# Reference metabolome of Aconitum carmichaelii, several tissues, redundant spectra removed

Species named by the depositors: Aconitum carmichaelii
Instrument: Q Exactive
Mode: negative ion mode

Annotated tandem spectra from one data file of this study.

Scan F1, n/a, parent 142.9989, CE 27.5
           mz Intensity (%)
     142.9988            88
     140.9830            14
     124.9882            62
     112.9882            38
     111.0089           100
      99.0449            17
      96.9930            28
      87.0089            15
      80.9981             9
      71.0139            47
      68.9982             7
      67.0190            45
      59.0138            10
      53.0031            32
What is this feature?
Assigned ions: 112.9882 C4HO4-, 71.0139 C3H3O2-. Level 4: C5H3O5-.

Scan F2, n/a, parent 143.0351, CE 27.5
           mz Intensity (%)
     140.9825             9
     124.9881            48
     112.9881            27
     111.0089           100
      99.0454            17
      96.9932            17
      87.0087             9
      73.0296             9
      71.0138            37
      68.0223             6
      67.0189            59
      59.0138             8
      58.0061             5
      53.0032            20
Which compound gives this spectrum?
Fragments: 112.9881 C4HO4-, 111.0089 C5H3O3-, 71.0138 C3H3O2-, 67.0189 C4H3O-. Ion formula C6H7O4-; adduct and structure open.

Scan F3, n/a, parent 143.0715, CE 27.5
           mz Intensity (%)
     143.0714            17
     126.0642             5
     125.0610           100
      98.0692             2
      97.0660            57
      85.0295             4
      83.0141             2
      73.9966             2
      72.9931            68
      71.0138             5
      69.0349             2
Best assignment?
Main product ions: 125.0610 C7H9O2-, 97.0660 C6H9O-, 72.9931 C2HO3-, 71.0138 C3H3O2-. Ion formula C7H11O3-; adduct and structure open.

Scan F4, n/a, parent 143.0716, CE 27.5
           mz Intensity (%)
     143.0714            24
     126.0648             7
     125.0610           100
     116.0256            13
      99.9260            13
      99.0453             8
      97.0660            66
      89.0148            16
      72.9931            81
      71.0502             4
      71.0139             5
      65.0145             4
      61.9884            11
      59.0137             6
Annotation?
Fragment formulas: 125.0610 C7H9O2-, 97.0660 C6H9O-, 72.9931 C2HO3-. Ion formula C7H11O3-; adduct and structure open.

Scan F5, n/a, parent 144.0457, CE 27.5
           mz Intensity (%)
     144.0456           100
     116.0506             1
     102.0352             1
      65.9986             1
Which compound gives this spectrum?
C9H6NO-; most likely C9H7NO as [M-H]-. No structure assigned.
Ranked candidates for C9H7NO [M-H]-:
- Benzoylacetonitrile, N#CCC(=O)c1ccccc1: 0.29
- 4-Hydroxyquinoline, Oc1ccnc2ccccc12: 0.10
- something else: 0.61

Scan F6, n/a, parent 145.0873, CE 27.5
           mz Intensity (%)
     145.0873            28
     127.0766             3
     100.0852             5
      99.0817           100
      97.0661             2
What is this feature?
Ion formula C7H13O3-; adduct and structure open.

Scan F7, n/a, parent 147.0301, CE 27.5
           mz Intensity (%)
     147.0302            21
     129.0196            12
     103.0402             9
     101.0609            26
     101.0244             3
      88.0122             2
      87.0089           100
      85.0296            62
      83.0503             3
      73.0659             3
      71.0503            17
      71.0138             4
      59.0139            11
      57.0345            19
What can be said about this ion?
The precursor loses H2O (water) to 129.0196, C2H4O2 (acetic acid) to 87.0089. [M-H]-, C5H8O5, CC(O)(CC(=O)O)C(=O)O, Citramalic acid [level 2]. Belongs to Fatty Acyls.

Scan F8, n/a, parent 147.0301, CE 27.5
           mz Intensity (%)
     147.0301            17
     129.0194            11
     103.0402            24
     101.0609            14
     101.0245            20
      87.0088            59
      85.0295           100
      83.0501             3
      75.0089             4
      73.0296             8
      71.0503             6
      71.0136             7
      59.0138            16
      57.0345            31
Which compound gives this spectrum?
The precursor loses C2H4O2 (acetic acid) to 87.0088. Putatively Citramalic acid (C5H8O5, [M-H]-): CC(O)(CC(=O)O)C(=O)O. (Lipids and lipid-like molecules / Fatty Acyls)

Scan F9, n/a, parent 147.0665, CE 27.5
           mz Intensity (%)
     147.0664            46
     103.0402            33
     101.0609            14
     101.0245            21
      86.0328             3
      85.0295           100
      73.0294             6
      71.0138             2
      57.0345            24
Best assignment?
Fragments: 103.0402 C4H7O3-, 85.0295 C4H5O2-, 57.0345 C3H5O-. Ion formula C6H11O4-; adduct and structure open.

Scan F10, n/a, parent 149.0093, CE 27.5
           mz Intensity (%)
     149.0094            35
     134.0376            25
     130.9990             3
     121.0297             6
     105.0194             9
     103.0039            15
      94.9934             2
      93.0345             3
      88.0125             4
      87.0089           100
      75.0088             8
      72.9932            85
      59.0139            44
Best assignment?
Main product ions: 105.0194 C3H5O4-, 103.0039 C3H3O4-, 87.0089 C3H3O3-, 75.0088 C2H3O3-, 72.9932 C2HO3-, 59.0139 C2H3O2-. [M-H]-, C4H6O6, O=C(O)C(O)C(O)C(=O)O, Tartaric acid [level 2]. Compound class: Organic oxygen compounds > Organooxygen compounds.

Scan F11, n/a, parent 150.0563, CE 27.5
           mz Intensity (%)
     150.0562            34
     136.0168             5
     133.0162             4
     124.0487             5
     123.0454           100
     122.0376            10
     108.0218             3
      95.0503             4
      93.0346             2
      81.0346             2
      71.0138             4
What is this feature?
Fragment formulas: 123.0454 C7H7O2-, 71.0138 C3H3O2-. C8H8NO2-; most likely C8H9NO2 as [M-H]-. No structure assigned.
Ranked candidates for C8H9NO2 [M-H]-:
- 4-(2-iminoethyl)benzene-1,2-diol, N=CCc1ccc(O)c(O)c1: 0.42
- 4-(aziridin-2-yl)benzene-1,2-diol, Oc1ccc(C2CN2)cc1O: 0.19
- 2-[(E)-2-aminoethenyl]benzene-1,4-diol, NC=Cc1cc(O)ccc1O: 0.11
- 2,3-dihydro-1H-isoindole-5,6-diol, Oc1cc2c(cc1O)CNC2: 0.05
- something else: 0.23

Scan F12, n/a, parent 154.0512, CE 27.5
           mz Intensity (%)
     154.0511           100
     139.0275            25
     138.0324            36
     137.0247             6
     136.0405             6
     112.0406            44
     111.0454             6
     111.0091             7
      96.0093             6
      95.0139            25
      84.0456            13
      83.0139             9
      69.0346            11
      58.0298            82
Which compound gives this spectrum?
Peaks explained: 112.0406 C5H6NO2-, 95.0139 C5H3O2-, 84.0456 C4H6NO-, 83.0139 C4H3O2-, 69.0346 C4H5O-, 58.0298 C2H4NO-. C7H8NO3-; most likely C7H9NO3 as [M-H]-. No structure assigned.

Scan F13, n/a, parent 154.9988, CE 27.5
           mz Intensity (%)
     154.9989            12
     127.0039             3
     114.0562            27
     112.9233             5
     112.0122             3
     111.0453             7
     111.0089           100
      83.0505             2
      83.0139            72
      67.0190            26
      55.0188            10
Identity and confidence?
Main product ions: 111.0089 C5H3O3-, 83.0139 C4H3O2-, 67.0190 C4H3O-, 55.0188 C3H3O-. C6H3O5-; most likely C6H4O5 as [M-H]-. No structure assigned.
Ranked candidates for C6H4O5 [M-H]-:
- 2,5-Furandicarboxylic acid, O=C(O)c1ccc(C(=O)O)o1: 0.35
- 2-hydroxy-6-oxopyran-4-carboxylic acid, O=C(O)c1cc(O)oc(=O)c1: 0.21
- 2,6-dioxo-3H-pyran-3-carboxylic acid, O=C1C=CC(C(=O)O)C(=O)O1: 0.07
- 2-(2,5-dioxofuran-3-yl)acetic acid, O=C(O)CC1=CC(=O)OC1=O: 0.07
- something else: 0.30

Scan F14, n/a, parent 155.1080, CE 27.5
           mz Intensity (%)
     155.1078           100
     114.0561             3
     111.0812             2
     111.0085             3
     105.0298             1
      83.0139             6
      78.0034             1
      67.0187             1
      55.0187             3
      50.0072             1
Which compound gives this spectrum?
Assigned ions: 83.0139 C4H3O2-, 55.0187 C3H3O-. C9H15O2-; most likely C9H16O2 as [M-H]-. No structure assigned.

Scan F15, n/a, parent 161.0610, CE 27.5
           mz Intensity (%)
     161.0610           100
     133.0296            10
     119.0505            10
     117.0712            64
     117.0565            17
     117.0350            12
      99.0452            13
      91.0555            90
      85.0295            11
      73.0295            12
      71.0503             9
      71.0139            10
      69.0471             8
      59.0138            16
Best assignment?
Peaks explained: 117.0712 C9H9-, 91.0555 C7H7-. C10H9O2-; most likely C10H10O2 as [M-H]-. No structure assigned.

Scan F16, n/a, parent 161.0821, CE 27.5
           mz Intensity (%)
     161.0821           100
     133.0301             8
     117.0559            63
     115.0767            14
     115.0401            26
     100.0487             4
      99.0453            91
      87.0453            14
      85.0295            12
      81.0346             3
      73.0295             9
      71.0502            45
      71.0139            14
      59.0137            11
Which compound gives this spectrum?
Fragments: 117.0559 C5H9O3-, 115.0401 C5H7O3-, 99.0453 C5H7O2-, 71.0502 C4H7O-. Ion formula C7H13O4-; adduct and structure open.

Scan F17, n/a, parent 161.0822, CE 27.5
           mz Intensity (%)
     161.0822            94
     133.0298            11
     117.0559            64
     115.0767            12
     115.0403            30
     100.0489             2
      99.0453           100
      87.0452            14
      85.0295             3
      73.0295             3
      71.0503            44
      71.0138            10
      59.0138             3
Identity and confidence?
Peaks explained: 117.0559 C5H9O3-, 115.0767 C6H11O2-, 115.0403 C5H7O3-, 99.0453 C5H7O2-, 87.0452 C4H7O2-, 71.0503 C4H7O-. Ion formula C7H13O4-; adduct and structure open.

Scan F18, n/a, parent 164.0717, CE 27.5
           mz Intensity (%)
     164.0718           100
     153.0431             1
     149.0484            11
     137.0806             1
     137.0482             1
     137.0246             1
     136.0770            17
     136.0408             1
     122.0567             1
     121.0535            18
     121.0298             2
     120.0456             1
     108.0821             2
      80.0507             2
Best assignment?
Fragment formulas: 136.0770 C8H10NO-, 108.0821 C7H10N-, 80.0507 C5H6N-. C9H10NO2-; most likely C9H11NO2 as [M-H]-. No structure assigned.

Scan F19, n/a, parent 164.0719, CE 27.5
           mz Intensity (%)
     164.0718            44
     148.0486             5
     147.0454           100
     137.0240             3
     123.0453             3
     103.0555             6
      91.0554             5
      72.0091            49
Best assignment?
Fragments: 147.0454 C9H7O2-, 103.0555 C8H7-, 91.0554 C7H7-, 72.0091 C2H2NO2-. Phenylalanine, NC(Cc1ccccc1)C(=O)O; C9H11NO2, [M-H]-. No standard was run. Class: Carboxylic acids and derivatives.
Ranked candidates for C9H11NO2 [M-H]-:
- Phenylalanine, NC(Cc1ccccc1)C(=O)O: 0.97
- something else: 0.03

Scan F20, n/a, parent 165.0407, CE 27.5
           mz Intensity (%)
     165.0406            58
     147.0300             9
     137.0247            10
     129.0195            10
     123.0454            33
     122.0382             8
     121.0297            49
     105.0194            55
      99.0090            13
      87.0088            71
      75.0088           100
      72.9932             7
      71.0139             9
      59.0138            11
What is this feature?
Fragments: 105.0194 C3H5O4-, 99.0090 C4H3O3-, 87.0088 C3H3O3-, 75.0088 C2H3O3-. Ion formula C5H9O6-; adduct and structure open. Class: Organooxygen compounds.

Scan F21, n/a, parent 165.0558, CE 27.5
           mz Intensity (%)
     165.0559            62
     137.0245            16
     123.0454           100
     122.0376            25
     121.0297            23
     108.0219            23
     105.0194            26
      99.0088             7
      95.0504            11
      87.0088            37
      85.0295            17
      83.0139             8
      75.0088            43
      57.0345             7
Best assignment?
Fragments: 137.0245 C7H5O3-, 123.0454 C7H7O2-, 121.0297 C7H5O2-, 87.0088 C3H3O3-, 85.0295 C4H5O2-, 75.0088 C2H3O3-. Ion formula C9H9O3-; adduct and structure open.

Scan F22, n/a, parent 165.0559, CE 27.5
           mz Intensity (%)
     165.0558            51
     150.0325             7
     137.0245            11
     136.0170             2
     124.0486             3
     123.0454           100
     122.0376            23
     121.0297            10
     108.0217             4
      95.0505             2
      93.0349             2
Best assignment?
Assigned ions: 137.0245 C7H5O3-, 123.0454 C7H7O2-, 121.0297 C7H5O2-. Ion formula C9H9O3-; adduct and structure open.

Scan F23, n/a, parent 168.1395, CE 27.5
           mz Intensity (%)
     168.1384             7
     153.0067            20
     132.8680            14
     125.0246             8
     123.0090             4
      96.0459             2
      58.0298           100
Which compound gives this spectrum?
C10H18NO-; most likely C10H19NO as [M-H]-. No structure assigned.

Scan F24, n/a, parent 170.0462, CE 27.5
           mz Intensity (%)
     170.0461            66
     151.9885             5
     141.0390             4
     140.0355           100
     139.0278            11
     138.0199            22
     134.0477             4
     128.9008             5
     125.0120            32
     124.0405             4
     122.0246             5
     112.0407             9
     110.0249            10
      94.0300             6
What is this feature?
Peaks explained: 140.0355 C6H6NO3-, 138.0199 C6H4NO3-. Best formula C7H9NO4 as [M-H]-; not identified further.

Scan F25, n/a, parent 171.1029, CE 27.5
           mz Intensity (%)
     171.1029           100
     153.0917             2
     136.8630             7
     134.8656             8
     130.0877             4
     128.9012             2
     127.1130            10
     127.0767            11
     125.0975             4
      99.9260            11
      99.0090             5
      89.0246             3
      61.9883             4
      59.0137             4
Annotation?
Fragment formulas: 127.1130 C8H15O-, 127.0767 C7H11O2-, 99.0090 C4H3O3-. Ion formula C9H15O3-; adduct and structure open.

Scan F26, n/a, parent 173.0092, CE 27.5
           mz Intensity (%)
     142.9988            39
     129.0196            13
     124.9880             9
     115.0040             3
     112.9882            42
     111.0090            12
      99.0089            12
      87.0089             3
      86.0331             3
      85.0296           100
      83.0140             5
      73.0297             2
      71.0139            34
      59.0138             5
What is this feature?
Fragments: 142.9988 C5H3O5-, 112.9882 C4HO4-, 85.0296 C4H5O2-. Ion formula C6H5O6-; adduct and structure open.

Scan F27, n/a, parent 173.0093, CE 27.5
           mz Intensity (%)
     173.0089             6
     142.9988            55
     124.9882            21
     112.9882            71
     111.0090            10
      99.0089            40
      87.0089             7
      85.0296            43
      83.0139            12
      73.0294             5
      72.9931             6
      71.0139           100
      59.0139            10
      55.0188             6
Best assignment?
Fragment formulas: 112.9882 C4HO4-, 71.0139 C3H3O2-. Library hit: Dehydroascorbic acid; C6H6O6; [M-H]-; O=C1OC(C(O)CO)C(=O)C1=O. Compound class: Organoheterocyclic compounds / Lactones.

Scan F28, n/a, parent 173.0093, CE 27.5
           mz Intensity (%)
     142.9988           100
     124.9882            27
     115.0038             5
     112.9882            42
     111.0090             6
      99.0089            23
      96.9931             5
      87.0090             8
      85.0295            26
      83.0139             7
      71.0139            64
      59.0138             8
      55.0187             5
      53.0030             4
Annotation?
Neutral losses: CH2O (formaldehyde) to 142.9988. Neutral formula C6H6O6 ([M-H]-); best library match Dehydroascorbic acid, SMILES O=C1OC(C(O)CO)C(=O)C1=O. Compound class: Organoheterocyclic compounds / Lactones.

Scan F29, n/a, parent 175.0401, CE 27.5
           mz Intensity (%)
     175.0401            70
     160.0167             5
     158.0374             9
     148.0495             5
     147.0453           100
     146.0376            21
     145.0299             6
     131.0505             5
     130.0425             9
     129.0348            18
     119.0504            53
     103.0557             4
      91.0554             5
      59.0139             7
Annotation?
Fragments: 147.0453 C9H7O2-, 129.0348 C9H5O-, 119.0504 C8H7O-, 59.0139 C2H3O2-. Tentative composition C10H7O3-.

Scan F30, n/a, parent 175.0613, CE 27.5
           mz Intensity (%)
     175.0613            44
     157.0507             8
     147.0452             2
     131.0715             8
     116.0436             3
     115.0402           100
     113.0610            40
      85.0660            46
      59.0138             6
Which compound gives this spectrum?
Assigned ions: 157.0507 C7H9O4-, 131.0715 C6H11O3-, 115.0402 C5H7O3-, 113.0610 C6H9O2-, 85.0660 C5H9O-, 59.0138 C2H3O2-. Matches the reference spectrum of 2-Isopropylmalic acid. Formula C7H12O5, ion [M-H]-, structure CC(C)C(O)(CC(=O)O)C(=O)O. Class: Fatty Acyls.
